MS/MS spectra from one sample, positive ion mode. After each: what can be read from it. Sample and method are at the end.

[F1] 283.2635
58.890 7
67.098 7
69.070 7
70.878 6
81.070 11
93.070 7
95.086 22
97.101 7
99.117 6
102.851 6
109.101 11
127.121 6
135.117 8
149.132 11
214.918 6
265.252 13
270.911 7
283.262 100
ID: Ion formula C18H35O2+; adduct and structure open. Retention time: 50 s.
Peaks: m/z 69.070 C5H9+; m/z 81.070 C6H9+; m/z 93.070 C7H9+; m/z 95.086 C7H11+; m/z 97.101 C7H13+; m/z 99.117 C7H15+; m/z 109.101 C8H13+; m/z 135.117 C10H15+; m/z 149.132 C11H17+; m/z 265.252 C18H33O+; m/z 283.262 C18H35O2+ (precursor)

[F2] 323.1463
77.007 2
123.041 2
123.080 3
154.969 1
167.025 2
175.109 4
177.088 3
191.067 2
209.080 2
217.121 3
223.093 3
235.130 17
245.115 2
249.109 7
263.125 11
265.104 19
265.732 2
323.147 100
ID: Likely formula C15H24O6 ([M+Na]+, ion C15H24NaO6+). Retention time: 368 s.
Peaks: m/z 123.041 C5H8NaO2+; m/z 123.080 C8H11O+; m/z 175.109 C10H16NaO+; m/z 177.088 C9H14NaO2+; m/z 191.067 C9H12NaO3+; m/z 209.080 C11H13O4+; m/z 217.121 C14H17O2+; m/z 223.093 C10H16NaO4+; m/z 235.130 C12H20NaO3+; m/z 245.115 C13H18NaO3+; m/z 249.109 C12H18NaO4+; m/z 263.125 C13H20NaO4+; m/z 265.104 C12H18NaO5+; m/z 323.147 C15H24NaO6+ (precursor)

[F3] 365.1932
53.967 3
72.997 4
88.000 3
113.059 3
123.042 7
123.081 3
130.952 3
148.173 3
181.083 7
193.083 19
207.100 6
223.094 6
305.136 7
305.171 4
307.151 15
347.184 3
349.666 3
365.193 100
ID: Likely formula C18H30O6 ([M+Na]+, ion C18H30NaO6+). Retention time: 393 s.
Peaks: m/z 113.059 C6H9O2+; m/z 123.042 C5H8NaO2+; m/z 123.081 C8H11O+; m/z 181.083 C8H14NaO3+; m/z 193.083 C9H14NaO3+; m/z 223.094 C10H16NaO4+; m/z 305.136 C15H22NaO5+; m/z 305.171 C16H26NaO4+; m/z 307.151 C15H24NaO5+; m/z 365.193 C18H30NaO6+ (precursor)

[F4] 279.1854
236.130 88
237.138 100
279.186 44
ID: Likely formula C19H22N2 ([M+H]+, ion C19H23N2+). Retention time: 412 s.
Structure candidates for C19H22N2 [M+H]+, most likely first: CCN(c1ccc(-c2cc3ccccc3[nH]2)cc1)C(C)C (in silico), p=0.10; none of these, p=0.90
Peaks: m/z 236.130 C16H16N2+•; m/z 237.138 C16H17N2+; m/z 279.186 C19H23N2+ (precursor)

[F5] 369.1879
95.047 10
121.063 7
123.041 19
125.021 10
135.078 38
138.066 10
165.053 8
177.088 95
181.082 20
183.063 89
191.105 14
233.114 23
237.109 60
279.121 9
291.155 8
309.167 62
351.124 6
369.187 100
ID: Likely formula C17H30O7 ([M+Na]+, ion C17H30NaO7+). Retention time: 429 s.
Peaks: m/z 95.047 C4H8NaO+; m/z 121.063 C6H10NaO+; m/z 123.041 C5H8NaO2+; m/z 125.021 C4H6NaO3+; m/z 135.078 C7H12NaO+; m/z 177.088 C9H14NaO2+; m/z 183.063 C7H12NaO4+; m/z 233.114 C12H18NaO3+; m/z 237.109 C11H18NaO4+; m/z 291.155 C15H24NaO4+; m/z 309.167 C15H26NaO5+; m/z 369.187 C17H30NaO7+ (precursor)

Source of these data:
MS platform: LTQ Orbitrap Elite
Run type: blank
Title: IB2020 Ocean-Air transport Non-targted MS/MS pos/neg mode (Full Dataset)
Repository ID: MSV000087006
